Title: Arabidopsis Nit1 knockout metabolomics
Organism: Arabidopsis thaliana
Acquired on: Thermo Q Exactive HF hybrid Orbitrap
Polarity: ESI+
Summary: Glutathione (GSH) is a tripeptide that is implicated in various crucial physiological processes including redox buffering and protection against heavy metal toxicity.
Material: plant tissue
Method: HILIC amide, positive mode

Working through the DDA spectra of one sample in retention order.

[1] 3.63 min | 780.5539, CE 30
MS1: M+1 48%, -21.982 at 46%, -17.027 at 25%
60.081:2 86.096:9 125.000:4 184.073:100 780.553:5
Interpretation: Fragments are those of a phosphatidylcholine. Mass fits PC 36:5, C44H78NO8P, as [M+H]+.
Peak assignments: 86.096 C5H12N+; 125.000 C2H6O4P+; 184.073 C5H15NO4P+; 780.553 C44H79NO8P+ precursor

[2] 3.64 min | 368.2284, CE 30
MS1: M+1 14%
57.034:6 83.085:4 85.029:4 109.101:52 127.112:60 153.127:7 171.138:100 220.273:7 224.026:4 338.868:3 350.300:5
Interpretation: C16H34NO8+; most likely C16H30O8 as [M+NH4]+. No structure assigned.
Peak assignments: 57.034 C3H5O+; 85.029 C4H5O2+; 109.101 C8H13+; 127.112 C8H15O+; 153.127 C10H17O+; 171.138 C10H19O2+ loss of C6H15NO6

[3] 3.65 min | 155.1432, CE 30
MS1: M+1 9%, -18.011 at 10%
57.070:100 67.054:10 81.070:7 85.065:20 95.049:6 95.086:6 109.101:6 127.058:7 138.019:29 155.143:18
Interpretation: C10H19O+; most likely C10H18O as [M+H]+. No structure assigned.
Ranked candidates: 0.06 2,6-dimethyloct-2-en-4-one, CCC(C)CC(=O)C=C(C)C as [M+H]+; 0.04 Capric acid, CCCCCCCCCC(=O)O as [M+H-H2O]+; 0.90 none of these
Peak assignments: 57.070 C4H9+ loss of C6H10O; 67.054 C5H7+ loss of C5H12O; 81.070 C6H9+ loss of C4H10O; 85.065 C5H9O+ loss of C5H10; 95.086 C7H11+ loss of C3H8O; 109.101 C8H13+ loss of C2H6O; 155.143 C10H19O+ precursor

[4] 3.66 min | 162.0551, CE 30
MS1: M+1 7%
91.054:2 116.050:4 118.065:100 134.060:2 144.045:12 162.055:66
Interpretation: Putatively Indole-3-carboxylic acid (C9H7NO2, [M+H]+): OC(=O)c1c[nH]c2ccccc12.
Peak assignments: 91.054 C7H7+ loss of C2HNO2; 116.050 C8H6N+ loss of CH2O2; 118.065 C8H8N+ loss of CO2; 134.060 C8H8NO+ loss of CO; 144.045 C9H6NO+ loss of H2O; 162.055 C9H8NO2+ precursor

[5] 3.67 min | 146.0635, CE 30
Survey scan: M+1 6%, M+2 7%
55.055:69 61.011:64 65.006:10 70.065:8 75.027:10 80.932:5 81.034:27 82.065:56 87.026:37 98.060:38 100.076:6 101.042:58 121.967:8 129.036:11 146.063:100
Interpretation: The ion is C6H12NOS+. Class: Sulfoxides.
Peak assignments: 55.055 C4H7+ loss of C2H5NOS; 61.011 C2H5S+ loss of C4H7NO; 65.006 CH5OS+ loss of C5H7N; 70.065 C4H8N+ loss of C2H4OS; 75.027 C3H7S+ loss of C3H5NO; 81.034 C5H5O+ loss of CH7NS; 82.065 C5H8N+ loss of CH4OS; 87.026 C4H7S+ loss of C2H5NO; 98.060 C5H8NO+ loss of CH4S; 100.076 C5H10NO+ loss of CH2S; 101.042 C5H9S+ loss of CH3NO; 129.036 C6H9OS+ loss of NH3; 146.063 C6H12NOS+ precursor

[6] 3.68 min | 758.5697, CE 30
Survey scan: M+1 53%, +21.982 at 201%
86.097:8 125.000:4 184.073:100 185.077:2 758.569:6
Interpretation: phosphatidylcholine; PC 34:2; C42H80NO8P; [M+H]+.
Peak assignments: 86.097 C5H12N+; 184.073 C5H15NO4P+; 758.569 C42H81NO8P+ precursor

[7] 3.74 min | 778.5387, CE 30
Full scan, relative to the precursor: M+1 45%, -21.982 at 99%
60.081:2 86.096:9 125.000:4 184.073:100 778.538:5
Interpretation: C44H77NO8P+; most likely C44H76NO8P as [M+H]+. No structure assigned.
Peak assignments: 86.096 C5H12N+; 125.000 C2H6O4P+; 184.073 C5H15NO4P+; 778.538 C44H77NO8P+ precursor

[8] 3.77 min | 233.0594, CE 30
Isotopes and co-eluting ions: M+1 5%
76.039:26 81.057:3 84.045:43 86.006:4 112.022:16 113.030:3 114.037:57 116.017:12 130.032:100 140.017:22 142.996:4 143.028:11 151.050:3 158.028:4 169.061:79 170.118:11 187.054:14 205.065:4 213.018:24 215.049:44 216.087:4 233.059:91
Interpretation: The ion is C8H13N2O4S+. Class: Carboxylic acids and derivatives.
Peak assignments: 76.039 C2H6NO2+ loss of C6H7NO2S; 84.045 C4H6NO+ loss of C4H7NO3S; 112.022 C5H6NS+ loss of C3H7NO4; 114.037 C5H8NS+ loss of C3H5NO4; 116.017 C4H6NOS+ loss of C4H7NO3; 130.032 C5H8NOS+ loss of C3H5NO3; 140.017 C6H6NOS+ loss of C2H7NO3; 143.028 C5H7N2OS+ loss of C3H6O3; 158.028 C6H8NO2S+ loss of C2H5NO2; 169.061 C7H9N2O3+ loss of CH4OS; 187.054 C7H11N2O2S+ loss of CH2O2; 215.049 C8H11N2O3S+ loss of H2O; 233.059 C8H13N2O4S+ precursor
